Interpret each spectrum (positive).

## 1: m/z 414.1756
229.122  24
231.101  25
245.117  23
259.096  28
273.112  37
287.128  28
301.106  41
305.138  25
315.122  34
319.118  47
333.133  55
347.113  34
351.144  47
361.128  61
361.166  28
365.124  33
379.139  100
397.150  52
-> C19H28NO9+; most likely C19H24O9 as [M+NH4]+. No structure assigned. Retention time: 4.7 min.
Peak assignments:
- 229.122: C15H17O2+ (loss of C4H11NO7)
- 231.101: C14H15O3+ (loss of C5H13NO6)
- 245.117: C15H17O3+ (loss of C4H11NO6)
- 273.112: C16H17O4+ (loss of C3H11NO5)
- 287.128: C17H19O4+ (loss of C2H9NO5)
- 301.106: C17H17O5+ (loss of C2H11NO4)
- 305.138: C17H21O5+ (loss of C2H7NO4)
- 315.122: C18H19O5+ (loss of CH9NO4)
- 319.118: C17H19O6+ (loss of C2H9NO3)
- 333.133: C18H21O6+ (loss of CH7NO3)
- 347.113: C18H19O7+ (loss of CH9NO2)
- 351.144: C18H23O7+ (loss of CH5NO2)
- 361.128: C19H21O7+ (loss of 2 H2O + NH3)
- 365.124: C18H21O8+ (loss of CH7NO)
- 379.139: C19H23O8+ (loss of H2O + NH3)
- 397.150: C19H25O9+ (loss of NH3)

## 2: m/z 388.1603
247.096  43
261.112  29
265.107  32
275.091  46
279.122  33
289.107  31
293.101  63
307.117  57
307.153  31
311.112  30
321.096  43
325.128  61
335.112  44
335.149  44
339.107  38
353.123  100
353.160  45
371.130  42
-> C17H26NO9+; most likely C17H22O9 as [M+NH4]+. No structure assigned. Retention time: 4.7 min.
Peak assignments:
- 247.096: C14H15O4+ (loss of C3H11NO5)
- 261.112: C15H17O4+ (loss of C2H9NO5)
- 265.107: C14H17O5+ (loss of C3H9NO4)
- 275.091: C15H15O5+ (loss of C2H11NO4)
- 279.122: C15H19O5+ (loss of C2H7NO4)
- 289.107: C16H17O5+ (loss of CH9NO4)
- 293.101: C15H17O6+ (loss of C2H9NO3)
- 307.117: C16H19O6+ (loss of CH7NO3)
- 311.112: C15H19O7+ (loss of C2H7NO2)
- 321.096: C16H17O7+ (loss of CH9NO2)
- 325.128: C16H21O7+ (loss of CH5NO2)
- 335.112: C17H19O7+ (loss of 2 H2O + NH3)
- 339.107: C16H19O8+ (loss of CH7NO)
- 353.123: C17H21O8+ (loss of H2O + NH3)

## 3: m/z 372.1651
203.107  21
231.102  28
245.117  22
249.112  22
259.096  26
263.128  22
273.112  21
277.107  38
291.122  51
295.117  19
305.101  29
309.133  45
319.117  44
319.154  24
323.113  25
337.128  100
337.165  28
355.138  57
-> C17H26NO8+; most likely C17H22O8 as [M+NH4]+. No structure assigned. Retention time: 4.7 min.
Peak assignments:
- 203.107: C13H15O2+ (loss of C4H11NO6)
- 231.102: C14H15O3+ (loss of C3H11NO5)
- 245.117: C15H17O3+ (loss of C2H9NO5)
- 249.112: C14H17O4+ (loss of C3H9NO4)
- 259.096: C15H15O4+ (loss of C2H11NO4)
- 263.128: C15H19O4+ (loss of C2H7NO4)
- 273.112: C16H17O4+ (loss of CH9NO4)
- 277.107: C15H17O5+ (loss of C2H9NO3)
- 291.122: C16H19O5+ (loss of CH7NO3)
- 295.117: C15H19O6+ (loss of C2H7NO2)
- 305.101: C16H17O6+ (loss of CH9NO2)
- 309.133: C16H21O6+ (loss of CH5NO2)
- 319.117: C17H19O6+ (loss of 2 H2O + NH3)
- 323.113: C16H19O7+ (loss of CH7NO)
- 337.128: C17H21O7+ (loss of H2O + NH3)
- 355.138: C17H23O8+ (loss of NH3)

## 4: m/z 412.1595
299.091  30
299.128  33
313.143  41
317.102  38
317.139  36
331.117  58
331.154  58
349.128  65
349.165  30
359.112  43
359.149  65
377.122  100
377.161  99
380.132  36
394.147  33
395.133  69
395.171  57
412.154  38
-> The ion is C19H26NO9+. Retention time: 4.7 min.
Peak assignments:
- 299.091: C17H15O5+ (loss of C2H11NO4)
- 299.128: C18H19O4+ (loss of CH7NO5)
- 317.102: C17H17O6+ (loss of C2H9NO3)
- 317.139: C18H21O5+ (loss of CH5NO4)
- 331.117: C18H19O6+ (loss of CH7NO3)
- 349.128: C18H21O7+ (loss of CH5NO2)
- 359.112: C19H19O7+ (loss of 2 H2O + NH3)
- 377.122: C19H21O8+ (loss of H2O + NH3)
- 395.133: C19H23O9+ (loss of NH3)

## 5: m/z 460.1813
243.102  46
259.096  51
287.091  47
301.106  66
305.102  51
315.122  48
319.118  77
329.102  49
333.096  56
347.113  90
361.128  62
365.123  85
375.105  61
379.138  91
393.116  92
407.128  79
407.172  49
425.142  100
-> C20H30NO11+; most likely C20H26O11 as [M+NH4]+. No structure assigned. Retention time: 4.8 min.
Peak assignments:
- 243.102: C15H15O3+
- 301.106: C17H17O5+ (loss of C3H13NO6)
- 315.122: C18H19O5+ (loss of C2H11NO6)
- 319.118: C17H19O6+ (loss of C3H11NO5)
- 329.102: C18H17O6+ (loss of C2H13NO5)
- 333.096: C17H17O7+ (loss of C3H13NO4)
- 347.113: C18H19O7+ (loss of C2H11NO4)
- 361.128: C19H21O7+ (loss of CH9NO4)
- 365.123: C18H21O8+ (loss of C2H9NO3)
- 379.138: C19H23O8+ (loss of CH7NO3)
- 393.116: C19H21O9+ (loss of CH9NO2)
- 425.142: C20H25O10+ (loss of H2O + NH3)

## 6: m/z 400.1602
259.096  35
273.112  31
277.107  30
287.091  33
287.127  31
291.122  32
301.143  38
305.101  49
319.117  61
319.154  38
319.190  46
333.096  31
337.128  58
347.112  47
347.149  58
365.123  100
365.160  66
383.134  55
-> C18H26NO9+; most likely C18H22O9 as [M+NH4]+. No structure assigned. Retention time: 4.8 min.
Peak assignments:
- 259.096: C15H15O4+ (loss of C3H11NO5)
- 273.112: C16H17O4+ (loss of C2H9NO5)
- 277.107: C15H17O5+ (loss of C3H9NO4)
- 287.091: C16H15O5+ (loss of C2H11NO4)
- 287.127: C17H19O4+ (loss of CH7NO5)
- 291.122: C16H19O5+ (loss of C2H7NO4)
- 305.101: C16H17O6+ (loss of C2H9NO3)
- 319.117: C17H19O6+ (loss of CH7NO3)
- 333.096: C17H17O7+ (loss of CH9NO2)
- 337.128: C17H21O7+ (loss of CH5NO2)
- 347.112: C18H19O7+ (loss of 2 H2O + NH3)
- 365.123: C18H21O8+ (loss of H2O + NH3)
- 383.134: C18H23O9+ (loss of NH3)

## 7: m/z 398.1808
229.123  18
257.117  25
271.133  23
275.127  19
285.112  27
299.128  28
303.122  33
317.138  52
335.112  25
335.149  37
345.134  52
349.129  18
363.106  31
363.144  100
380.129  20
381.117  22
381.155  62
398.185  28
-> C19H28NO8+; most likely C19H24O8 as [M+NH4]+. No structure assigned. Retention time: 4.8 min.
Peak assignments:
- 229.123: C15H17O2+ (loss of C4H11NO6)
- 257.117: C16H17O3+ (loss of C3H11NO5)
- 271.133: C17H19O3+ (loss of C2H9NO5)
- 275.127: C16H19O4+ (loss of C3H9NO4)
- 285.112: C17H17O4+ (loss of C2H11NO4)
- 299.128: C18H19O4+ (loss of CH9NO4)
- 303.122: C17H19O5+ (loss of C2H9NO3)
- 317.138: C18H21O5+ (loss of CH7NO3)
- 335.112: C17H19O7+ (loss of C2H9NO)
- 335.149: C18H23O6+ (loss of CH5NO2)
- 345.134: C19H21O6+ (loss of 2 H2O + NH3)
- 349.129: C18H21O7+ (loss of CH7NO)
- 363.144: C19H23O7+ (loss of H2O + NH3)
- 381.155: C19H25O8+ (loss of NH3)
- 398.185: C19H28NO8+ precursor

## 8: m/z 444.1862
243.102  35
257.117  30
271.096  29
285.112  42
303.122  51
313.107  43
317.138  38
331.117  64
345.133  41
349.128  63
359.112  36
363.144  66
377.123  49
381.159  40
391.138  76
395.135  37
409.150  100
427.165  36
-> C20H30NO10+; most likely C20H26O10 as [M+NH4]+. No structure assigned. Retention time: 4.8 min.
Peak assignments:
- 243.102: C15H15O3+
- 285.112: C17H17O4+ (loss of C3H13NO6)
- 303.122: C17H19O5+ (loss of C3H11NO5)
- 313.107: C18H17O5+ (loss of C2H13NO5)
- 317.138: C18H21O5+ (loss of C2H9NO5)
- 331.117: C18H19O6+ (loss of C2H11NO4)
- 345.133: C19H21O6+ (loss of CH9NO4)
- 349.128: C18H21O7+ (loss of C2H9NO3)
- 359.112: C19H19O7+ (loss of CH11NO3)
- 363.144: C19H23O7+ (loss of CH7NO3)
- 377.123: C19H21O8+ (loss of CH9NO2)
- 391.138: C20H23O8+ (loss of 2 H2O + NH3)
- 395.135: C19H23O9+ (loss of CH7NO)
- 409.150: C20H25O9+ (loss of H2O + NH3)

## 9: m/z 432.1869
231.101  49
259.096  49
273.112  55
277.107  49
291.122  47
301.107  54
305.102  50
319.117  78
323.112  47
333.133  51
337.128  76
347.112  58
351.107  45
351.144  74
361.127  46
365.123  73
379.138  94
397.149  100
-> C19H30NO10+; most likely C19H26O10 as [M+NH4]+. No structure assigned. Retention time: 4.8 min.
Peak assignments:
- 231.101: C14H15O3+
- 273.112: C16H17O4+ (loss of C3H13NO6)
- 291.122: C16H19O5+ (loss of C3H11NO5)
- 301.107: C17H17O5+ (loss of C2H13NO5)
- 305.102: C16H17O6+ (loss of C3H13NO4)
- 319.117: C17H19O6+ (loss of C2H11NO4)
- 323.112: C16H19O7+ (loss of C3H11NO3)
- 333.133: C18H21O6+ (loss of CH9NO4)
- 337.128: C17H21O7+ (loss of C2H9NO3)
- 347.112: C18H19O7+ (loss of CH11NO3)
- 351.107: C17H19O8+ (loss of C2H11NO2)
- 351.144: C18H23O7+ (loss of CH7NO3)
- 361.127: C19H21O7+ (loss of H9NO3)
- 365.123: C18H21O8+ (loss of CH9NO2)
- 379.138: C19H23O8+ (loss of 2 H2O + NH3)
- 397.149: C19H25O9+ (loss of H2O + NH3)

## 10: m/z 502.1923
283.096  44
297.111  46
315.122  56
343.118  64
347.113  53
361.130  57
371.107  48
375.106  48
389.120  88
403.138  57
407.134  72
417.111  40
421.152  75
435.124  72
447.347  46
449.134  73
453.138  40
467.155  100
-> The ion is C22H32NO12+. Retention time: 4.8 min.
Peak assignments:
- 343.118: C19H19O6+ (loss of C3H13NO6)
- 361.130: C19H21O7+ (loss of C3H11NO5)
- 375.106: C19H19O8+ (loss of C3H13NO4)
- 403.138: C21H23O8+ (loss of CH9NO4)
- 407.134: C20H23O9+ (loss of C2H9NO3)
- 453.138: C21H25O11+ (loss of CH7NO)
- 467.155: C22H27O11+ (loss of H2O + NH3)

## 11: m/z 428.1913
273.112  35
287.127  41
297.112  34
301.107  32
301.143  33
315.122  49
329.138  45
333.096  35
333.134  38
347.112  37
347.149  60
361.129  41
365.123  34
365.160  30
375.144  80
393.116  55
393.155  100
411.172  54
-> C20H30NO9+; most likely C20H26O9 as [M+NH4]+. No structure assigned. Retention time: 4.8 min.
Peak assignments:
- 287.127: C17H19O4+ (loss of C3H11NO5)
- 297.112: C18H17O4+ (loss of C2H13NO5)
- 301.107: C17H17O5+ (loss of C3H13NO4)
- 301.143: C18H21O4+ (loss of C2H9NO5)
- 315.122: C18H19O5+ (loss of C2H11NO4)
- 329.138: C19H21O5+ (loss of CH9NO4)
- 333.096: C17H17O7+ (loss of C3H13NO2)
- 333.134: C18H21O6+ (loss of C2H9NO3)
- 347.112: C18H19O7+ (loss of C2H11NO2)
- 347.149: C19H23O6+ (loss of CH7NO3)
- 361.129: C19H21O7+ (loss of CH9NO2)
- 365.123: C18H21O8+ (loss of C2H9NO)
- 365.160: C19H25O7+ (loss of CH5NO2)
- 375.144: C20H23O7+ (loss of 2 H2O + NH3)
- 393.155: C20H25O8+ (loss of H2O + NH3)

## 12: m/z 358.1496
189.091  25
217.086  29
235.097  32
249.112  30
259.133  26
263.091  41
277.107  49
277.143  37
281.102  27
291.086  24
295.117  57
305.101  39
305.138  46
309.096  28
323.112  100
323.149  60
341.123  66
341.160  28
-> C16H24NO8+; most likely C16H20O8 as [M+NH4]+. No structure assigned. Retention time: 4.8 min.
Peak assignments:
- 189.091: C12H13O2+ (loss of C4H11NO6)
- 217.086: C13H13O3+ (loss of C3H11NO5)
- 235.097: C13H15O4+ (loss of C3H9NO4)
- 249.112: C14H17O4+ (loss of C2H7NO4)
- 263.091: C14H15O5+ (loss of C2H9NO3)
- 277.107: C15H17O5+ (loss of CH7NO3)
- 281.102: C14H17O6+ (loss of C2H7NO2)
- 291.086: C15H15O6+ (loss of CH9NO2)
- 295.117: C15H19O6+ (loss of CH5NO2)
- 305.101: C16H17O6+ (loss of 2 H2O + NH3)
- 309.096: C15H17O7+ (loss of CH7NO)
- 323.112: C16H19O7+ (loss of H2O + NH3)
- 341.123: C16H21O8+ (loss of NH3)

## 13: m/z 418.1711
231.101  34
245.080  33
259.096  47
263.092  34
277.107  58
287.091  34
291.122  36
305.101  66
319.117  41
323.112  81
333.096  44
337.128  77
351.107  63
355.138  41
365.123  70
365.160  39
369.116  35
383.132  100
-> C18H28NO10+; most likely C18H24O10 as [M+NH4]+. No structure assigned. Retention time: 4.8 min.
Peak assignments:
- 259.096: C15H15O4+ (loss of C3H13NO6)
- 277.107: C15H17O5+ (loss of C3H11NO5)
- 287.091: C16H15O5+ (loss of C2H13NO5)
- 291.122: C16H19O5+ (loss of C2H9NO5)
- 305.101: C16H17O6+ (loss of C2H11NO4)
- 319.117: C17H19O6+ (loss of CH9NO4)
- 323.112: C16H19O7+ (loss of C2H9NO3)
- 333.096: C17H17O7+ (loss of CH11NO3)
- 337.128: C17H21O7+ (loss of CH7NO3)
- 351.107: C17H19O8+ (loss of CH9NO2)
- 355.138: C17H23O8+ (loss of CH5NO2)
- 365.123: C18H21O8+ (loss of 2 H2O + NH3)
- 369.116: C17H21O9+ (loss of CH7NO)
- 383.132: C18H23O9+ (loss of H2O + NH3)

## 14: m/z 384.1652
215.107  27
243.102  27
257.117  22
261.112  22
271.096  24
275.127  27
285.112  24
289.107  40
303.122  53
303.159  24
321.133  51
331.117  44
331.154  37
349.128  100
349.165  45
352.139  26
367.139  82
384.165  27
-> The ion is C18H26NO8+. Retention time: 4.8 min.
Peak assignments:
- 215.107: C14H15O2+ (loss of C4H11NO6)
- 243.102: C15H15O3+ (loss of C3H11NO5)
- 257.117: C16H17O3+ (loss of C2H9NO5)
- 261.112: C15H17O4+ (loss of C3H9NO4)
- 271.096: C16H15O4+ (loss of C2H11NO4)
- 275.127: C16H19O4+ (loss of C2H7NO4)
- 285.112: C17H17O4+ (loss of CH9NO4)
- 289.107: C16H17O5+ (loss of C2H9NO3)
- 303.122: C17H19O5+ (loss of CH7NO3)
- 321.133: C17H21O6+ (loss of CH5NO2)
- 331.117: C18H19O6+ (loss of 2 H2O + NH3)
- 349.128: C18H21O7+ (loss of H2O + NH3)
- 352.139: C17H22NO7+ (loss of CH4O)
- 367.139: C18H23O8+ (loss of NH3)
- 384.165: C18H26NO8+ precursor

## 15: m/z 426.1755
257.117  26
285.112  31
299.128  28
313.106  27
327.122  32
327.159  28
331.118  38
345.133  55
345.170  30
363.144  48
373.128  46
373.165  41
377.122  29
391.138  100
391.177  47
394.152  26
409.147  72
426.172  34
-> The ion is C20H28NO9+. Retention time: 4.8 min.
Peak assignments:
- 257.117: C16H17O3+ (loss of C4H11NO6)
- 285.112: C17H17O4+ (loss of C3H11NO5)
- 299.128: C18H19O4+ (loss of C2H9NO5)
- 313.106: C18H17O5+ (loss of C2H11NO4)
- 327.122: C19H19O5+ (loss of CH9NO4)
- 331.118: C18H19O6+ (loss of C2H9NO3)
- 345.133: C19H21O6+ (loss of CH7NO3)
- 363.144: C19H23O7+ (loss of CH5NO2)
- 373.128: C20H21O7+ (loss of 2 H2O + NH3)
- 377.122: C19H21O8+ (loss of CH7NO)
- 391.138: C20H23O8+ (loss of H2O + NH3)
- 394.152: C19H24NO8+ (loss of CH4O)
- 409.147: C20H25O9+ (loss of NH3)
- 426.172: C20H28NO9+ precursor

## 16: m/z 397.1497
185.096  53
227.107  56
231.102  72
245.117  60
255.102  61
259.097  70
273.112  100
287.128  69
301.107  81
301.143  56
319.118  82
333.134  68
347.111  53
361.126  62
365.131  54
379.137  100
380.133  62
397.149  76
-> C19H25O9+; most likely C19H24O9 as [M+H]+. No structure assigned. Retention time: 4.8 min.
Peak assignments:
- 185.096: C13H13O+
- 227.107: C15H15O2+ (loss of C4H10O7)
- 231.102: C14H15O3+ (loss of C5H10O6)
- 245.117: C15H17O3+ (loss of C4H8O6)
- 255.102: C16H15O3+ (loss of C3H10O6)
- 259.097: C15H15O4+ (loss of C4H10O5)
- 273.112: C16H17O4+ (loss of C3H8O5)
- 287.128: C17H19O4+ (loss of C2H6O5)
- 301.107: C17H17O5+ (loss of C2H8O4)
- 301.143: C18H21O4+ (loss of CH4O5)
- 319.118: C17H19O6+ (loss of C2H6O3)
- 333.134: C18H21O6+ (loss of CH2O2 + H2O)
- 347.111: C18H19O7+ (loss of CH6O2)
- 379.137: C19H23O8+ (loss of H2O)
- 397.149: C19H25O9+ precursor

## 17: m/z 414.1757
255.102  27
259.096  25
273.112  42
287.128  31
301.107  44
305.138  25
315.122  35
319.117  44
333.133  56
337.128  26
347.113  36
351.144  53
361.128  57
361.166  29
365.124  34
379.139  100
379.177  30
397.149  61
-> C19H28NO9+; most likely C19H24O9 as [M+NH4]+. No structure assigned. Retention time: 4.8 min.
Peak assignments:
- 255.102: C16H15O3+ (loss of C3H13NO6)
- 273.112: C16H17O4+ (loss of C3H11NO5)
- 287.128: C17H19O4+ (loss of C2H9NO5)
- 301.107: C17H17O5+ (loss of C2H11NO4)
- 305.138: C17H21O5+ (loss of C2H7NO4)
- 315.122: C18H19O5+ (loss of CH9NO4)
- 319.117: C17H19O6+ (loss of C2H9NO3)
- 333.133: C18H21O6+ (loss of CH7NO3)
- 337.128: C17H21O7+ (loss of C2H7NO2)
- 347.113: C18H19O7+ (loss of CH9NO2)
- 351.144: C18H23O7+ (loss of CH5NO2)
- 361.128: C19H21O7+ (loss of 2 H2O + NH3)
- 365.124: C18H21O8+ (loss of CH7NO)
- 379.139: C19H23O8+ (loss of H2O + NH3)
- 397.149: C19H25O9+ (loss of NH3)

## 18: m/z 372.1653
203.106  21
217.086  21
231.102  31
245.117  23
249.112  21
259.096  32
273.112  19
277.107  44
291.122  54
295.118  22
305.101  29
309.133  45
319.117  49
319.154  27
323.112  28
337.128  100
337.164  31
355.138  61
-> C17H26NO8+; most likely C17H22O8 as [M+NH4]+. No structure assigned. Retention time: 4.8 min.
Peak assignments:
- 203.106: C13H15O2+ (loss of C4H11NO6)
- 231.102: C14H15O3+ (loss of C3H11NO5)
- 245.117: C15H17O3+ (loss of C2H9NO5)
- 249.112: C14H17O4+ (loss of C3H9NO4)
- 259.096: C15H15O4+ (loss of C2H11NO4)
- 273.112: C16H17O4+ (loss of CH9NO4)
- 277.107: C15H17O5+ (loss of C2H9NO3)
- 291.122: C16H19O5+ (loss of CH7NO3)
- 295.118: C15H19O6+ (loss of C2H7NO2)
- 305.101: C16H17O6+ (loss of CH9NO2)
- 309.133: C16H21O6+ (loss of CH5NO2)
- 319.117: C17H19O6+ (loss of 2 H2O + NH3)
- 323.112: C16H19O7+ (loss of CH7NO)
- 337.128: C17H21O7+ (loss of H2O + NH3)
- 355.138: C17H23O8+ (loss of NH3)

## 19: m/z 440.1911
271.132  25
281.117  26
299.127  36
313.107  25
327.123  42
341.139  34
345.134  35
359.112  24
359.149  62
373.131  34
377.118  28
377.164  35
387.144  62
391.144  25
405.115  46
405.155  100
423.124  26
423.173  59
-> C21H30NO9+; most likely C21H26O9 as [M+NH4]+. No structure assigned. Retention time: 4.8 min.
Peak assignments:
- 271.132: C17H19O3+ (loss of C4H11NO6)
- 281.117: C18H17O3+ (loss of C3H13NO6)
- 299.127: C18H19O4+ (loss of C3H11NO5)
- 313.107: C18H17O5+ (loss of C3H13NO4)
- 327.123: C19H19O5+ (loss of C2H11NO4)
- 341.139: C20H21O5+ (loss of CH9NO4)
- 345.134: C19H21O6+ (loss of C2H9NO3)
- 359.112: C19H19O7+ (loss of C2H11NO2)
- 359.149: C20H23O6+ (loss of CH7NO3)
- 387.144: C21H23O7+ (loss of 2 H2O + NH3)
- 405.155: C21H25O8+ (loss of H2O + NH3)

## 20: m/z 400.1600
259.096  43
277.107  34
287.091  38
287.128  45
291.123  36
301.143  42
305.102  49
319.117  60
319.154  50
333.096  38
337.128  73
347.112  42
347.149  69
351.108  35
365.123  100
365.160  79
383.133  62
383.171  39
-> C18H26NO9+; most likely C18H22O9 as [M+NH4]+. No structure assigned. Retention time: 4.9 min.
Peak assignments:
- 259.096: C15H15O4+ (loss of C3H11NO5)
- 277.107: C15H17O5+ (loss of C3H9NO4)
- 287.091: C16H15O5+ (loss of C2H11NO4)
- 287.128: C17H19O4+ (loss of CH7NO5)
- 291.123: C16H19O5+ (loss of C2H7NO4)
- 305.102: C16H17O6+ (loss of C2H9NO3)
- 319.117: C17H19O6+ (loss of CH7NO3)
- 333.096: C17H17O7+ (loss of CH9NO2)
- 337.128: C17H21O7+ (loss of CH5NO2)
- 347.112: C18H19O7+ (loss of 2 H2O + NH3)
- 351.108: C17H19O8+ (loss of CH7NO)
- 365.123: C18H21O8+ (loss of H2O + NH3)
- 383.133: C18H23O9+ (loss of NH3)

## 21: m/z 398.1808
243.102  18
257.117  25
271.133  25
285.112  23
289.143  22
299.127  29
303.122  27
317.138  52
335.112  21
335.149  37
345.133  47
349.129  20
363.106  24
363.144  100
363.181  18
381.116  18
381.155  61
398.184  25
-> C19H28NO8+; most likely C19H24O8 as [M+NH4]+. No structure assigned. Retention time: 4.9 min.
Peak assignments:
- 257.117: C16H17O3+ (loss of C3H11NO5)
- 271.133: C17H19O3+ (loss of C2H9NO5)
- 285.112: C17H17O4+ (loss of C2H11NO4)
- 289.143: C17H21O4+ (loss of C2H7NO4)
- 299.127: C18H19O4+ (loss of CH9NO4)
- 303.122: C17H19O5+ (loss of C2H9NO3)
- 317.138: C18H21O5+ (loss of CH7NO3)
- 335.112: C17H19O7+ (loss of C2H9NO)
- 335.149: C18H23O6+ (loss of CH5NO2)
- 345.133: C19H21O6+ (loss of 2 H2O + NH3)
- 349.129: C18H21O7+ (loss of CH7NO)
- 363.144: C19H23O7+ (loss of H2O + NH3)
- 381.155: C19H25O8+ (loss of NH3)
- 398.184: C19H28NO8+ precursor

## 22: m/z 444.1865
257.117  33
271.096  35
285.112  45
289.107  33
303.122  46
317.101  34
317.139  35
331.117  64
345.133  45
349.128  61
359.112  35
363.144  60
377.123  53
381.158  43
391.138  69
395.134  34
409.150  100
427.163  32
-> C20H30NO10+; most likely C20H26O10 as [M+NH4]+. No structure assigned. Retention time: 4.9 min.
Peak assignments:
- 285.112: C17H17O4+ (loss of C3H13NO6)
- 303.122: C17H19O5+ (loss of C3H11NO5)
- 317.101: C17H17O6+ (loss of C3H13NO4)
- 317.139: C18H21O5+ (loss of C2H9NO5)
- 331.117: C18H19O6+ (loss of C2H11NO4)
- 345.133: C19H21O6+ (loss of CH9NO4)
- 349.128: C18H21O7+ (loss of C2H9NO3)
- 359.112: C19H19O7+ (loss of CH11NO3)
- 363.144: C19H23O7+ (loss of CH7NO3)
- 377.123: C19H21O8+ (loss of CH9NO2)
- 391.138: C20H23O8+ (loss of 2 H2O + NH3)
- 395.134: C19H23O9+ (loss of CH7NO)
- 409.150: C20H25O9+ (loss of H2O + NH3)

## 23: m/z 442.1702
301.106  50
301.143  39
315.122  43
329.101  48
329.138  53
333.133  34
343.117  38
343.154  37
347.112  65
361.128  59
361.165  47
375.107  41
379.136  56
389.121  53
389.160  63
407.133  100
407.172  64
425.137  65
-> C20H28NO10+; most likely C20H24O10 as [M+NH4]+. No structure assigned. Retention time: 4.9 min.
Peak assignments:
- 301.106: C17H17O5+ (loss of C3H11NO5)
- 301.143: C18H21O4+ (loss of C2H7NO6)
- 315.122: C18H19O5+ (loss of C2H9NO5)
- 329.101: C18H17O6+ (loss of C2H11NO4)
- 329.138: C19H21O5+ (loss of CH7NO5)
- 333.133: C18H21O6+ (loss of C2H7NO4)
- 343.117: C19H19O6+ (loss of CH9NO4)
- 347.112: C18H19O7+ (loss of C2H9NO3)
- 361.128: C19H21O7+ (loss of CH7NO3)
- 375.107: C19H19O8+ (loss of CH9NO2)
- 389.121: C20H21O8+ (loss of 2 H2O + NH3)
- 407.133: C20H23O9+ (loss of H2O + NH3)

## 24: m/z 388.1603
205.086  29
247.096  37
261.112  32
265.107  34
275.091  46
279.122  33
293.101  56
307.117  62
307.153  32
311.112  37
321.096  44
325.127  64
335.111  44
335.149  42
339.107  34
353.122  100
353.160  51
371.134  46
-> C17H26NO9+; most likely C17H22O9 as [M+NH4]+. No structure assigned. Retention time: 4.9 min.
Peak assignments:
- 205.086: C12H13O3+ (loss of C5H13NO6)
- 247.096: C14H15O4+ (loss of C3H11NO5)
- 261.112: C15H17O4+ (loss of C2H9NO5)
- 265.107: C14H17O5+ (loss of C3H9NO4)
- 275.091: C15H15O5+ (loss of C2H11NO4)
- 279.122: C15H19O5+ (loss of C2H7NO4)
- 293.101: C15H17O6+ (loss of C2H9NO3)
- 307.117: C16H19O6+ (loss of CH7NO3)
- 311.112: C15H19O7+ (loss of C2H7NO2)
- 321.096: C16H17O7+ (loss of CH9NO2)
- 325.127: C16H21O7+ (loss of CH5NO2)
- 335.111: C17H19O7+ (loss of 2 H2O + NH3)
- 339.107: C16H19O8+ (loss of CH7NO)
- 353.122: C17H21O8+ (loss of H2O + NH3)
- 371.134: C17H23O9+ (loss of NH3)

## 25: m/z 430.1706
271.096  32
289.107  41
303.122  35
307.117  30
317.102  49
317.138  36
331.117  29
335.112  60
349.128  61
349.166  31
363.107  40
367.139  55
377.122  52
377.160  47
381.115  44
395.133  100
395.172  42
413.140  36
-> C19H28NO10+; most likely C19H24O10 as [M+NH4]+. No structure assigned. Retention time: 4.9 min.
Peak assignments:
- 271.096: C16H15O4+ (loss of C3H13NO6)
- 289.107: C16H17O5+ (loss of C3H11NO5)
- 303.122: C17H19O5+ (loss of C2H9NO5)
- 307.117: C16H19O6+ (loss of C3H9NO4)
- 317.102: C17H17O6+ (loss of C2H11NO4)
- 317.138: C18H21O5+ (loss of CH7NO5)
- 331.117: C18H19O6+ (loss of CH9NO4)
- 335.112: C17H19O7+ (loss of C2H9NO3)
- 349.128: C18H21O7+ (loss of CH7NO3)
- 363.107: C18H19O8+ (loss of CH9NO2)
- 367.139: C18H23O8+ (loss of CH5NO2)
- 377.122: C19H21O8+ (loss of 2 H2O + NH3)
- 395.133: C19H23O9+ (loss of H2O + NH3)

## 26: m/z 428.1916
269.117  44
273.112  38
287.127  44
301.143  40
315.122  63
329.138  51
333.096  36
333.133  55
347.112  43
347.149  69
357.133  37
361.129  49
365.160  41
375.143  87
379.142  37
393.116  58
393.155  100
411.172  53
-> C20H30NO9+; most likely C20H26O9 as [M+NH4]+. No structure assigned. Retention time: 4.9 min.
Peak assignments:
- 269.117: C17H17O3+ (loss of C3H13NO6)
- 287.127: C17H19O4+ (loss of C3H11NO5)
- 301.143: C18H21O4+ (loss of C2H9NO5)
- 315.122: C18H19O5+ (loss of C2H11NO4)
- 329.138: C19H21O5+ (loss of CH9NO4)
- 333.096: C17H17O7+ (loss of C3H13NO2)
- 333.133: C18H21O6+ (loss of C2H9NO3)
- 347.112: C18H19O7+ (loss of C2H11NO2)
- 347.149: C19H23O6+ (loss of CH7NO3)
- 357.133: C20H21O6+ (loss of H9NO3)
- 361.129: C19H21O7+ (loss of CH9NO2)
- 365.160: C19H25O7+ (loss of CH5NO2)
- 375.143: C20H23O7+ (loss of 2 H2O + NH3)
- 393.155: C20H25O8+ (loss of H2O + NH3)

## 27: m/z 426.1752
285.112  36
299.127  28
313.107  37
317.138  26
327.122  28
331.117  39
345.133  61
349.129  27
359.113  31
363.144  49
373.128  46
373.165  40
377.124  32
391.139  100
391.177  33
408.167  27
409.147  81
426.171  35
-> The ion is C20H28NO9+. This ion alone may not settle the call. Retention time: 4.9 min.
Peak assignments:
- 285.112: C17H17O4+ (loss of C3H11NO5)
- 299.127: C18H19O4+ (loss of C2H9NO5)
- 313.107: C18H17O5+ (loss of C2H11NO4)
- 317.138: C18H21O5+ (loss of C2H7NO4)
- 327.122: C19H19O5+ (loss of CH9NO4)
- 331.117: C18H19O6+ (loss of C2H9NO3)
- 345.133: C19H21O6+ (loss of CH7NO3)
- 349.129: C18H21O7+ (loss of C2H7NO2)
- 359.113: C19H19O7+ (loss of CH9NO2)
- 363.144: C19H23O7+ (loss of CH5NO2)
- 373.128: C20H21O7+ (loss of 2 H2O + NH3)
- 377.124: C19H21O8+ (loss of CH7NO)
- 391.139: C20H23O8+ (loss of H2O + NH3)
- 408.167: C20H26NO8+ (loss of H2O)
- 409.147: C20H25O9+ (loss of NH3)
- 426.171: C20H28NO9+ precursor

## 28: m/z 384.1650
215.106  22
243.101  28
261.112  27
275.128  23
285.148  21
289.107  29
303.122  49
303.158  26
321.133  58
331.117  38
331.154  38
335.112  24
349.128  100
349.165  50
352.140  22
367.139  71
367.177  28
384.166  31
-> The ion is C18H26NO8+. Retention time: 4.9 min.
Peak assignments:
- 215.106: C14H15O2+ (loss of C4H11NO6)
- 243.101: C15H15O3+ (loss of C3H11NO5)
- 261.112: C15H17O4+ (loss of C3H9NO4)
- 275.128: C16H19O4+ (loss of C2H7NO4)
- 289.107: C16H17O5+ (loss of C2H9NO3)
- 303.122: C17H19O5+ (loss of CH7NO3)
- 321.133: C17H21O6+ (loss of CH5NO2)
- 331.117: C18H19O6+ (loss of 2 H2O + NH3)
- 335.112: C17H19O7+ (loss of CH7NO)
- 349.128: C18H21O7+ (loss of H2O + NH3)
- 352.140: C17H22NO7+ (loss of CH4O)
- 367.139: C18H23O8+ (loss of NH3)
- 384.166: C18H26NO8+ precursor

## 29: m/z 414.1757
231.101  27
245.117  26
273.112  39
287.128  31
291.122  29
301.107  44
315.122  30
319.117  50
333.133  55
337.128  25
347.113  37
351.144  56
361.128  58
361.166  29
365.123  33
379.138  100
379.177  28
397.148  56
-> C19H28NO9+; most likely C19H24O9 as [M+NH4]+. No structure assigned. Retention time: 4.9 min.
Peak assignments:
- 231.101: C14H15O3+ (loss of C5H13NO6)
- 245.117: C15H17O3+ (loss of C4H11NO6)
- 273.112: C16H17O4+ (loss of C3H11NO5)
- 287.128: C17H19O4+ (loss of C2H9NO5)
- 291.122: C16H19O5+ (loss of C3H9NO4)
- 301.107: C17H17O5+ (loss of C2H11NO4)
- 315.122: C18H19O5+ (loss of CH9NO4)
- 319.117: C17H19O6+ (loss of C2H9NO3)
- 333.133: C18H21O6+ (loss of CH7NO3)
- 337.128: C17H21O7+ (loss of C2H7NO2)
- 347.113: C18H19O7+ (loss of CH9NO2)
- 351.144: C18H23O7+ (loss of CH5NO2)
- 361.128: C19H21O7+ (loss of 2 H2O + NH3)
- 365.123: C18H21O8+ (loss of CH7NO)
- 379.138: C19H23O8+ (loss of H2O + NH3)
- 397.148: C19H25O9+ (loss of NH3)

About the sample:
Source given for the study: environmental samples
Acquired on: Q Exactive
Study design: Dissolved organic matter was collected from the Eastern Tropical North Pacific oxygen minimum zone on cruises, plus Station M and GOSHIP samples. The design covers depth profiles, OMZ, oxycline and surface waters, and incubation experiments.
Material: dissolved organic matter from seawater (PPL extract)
Extract: solid phase extraction (PPL), methanol
Method: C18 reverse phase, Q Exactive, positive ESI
Project: Lab ETNP 2017 and 2018
MassIVE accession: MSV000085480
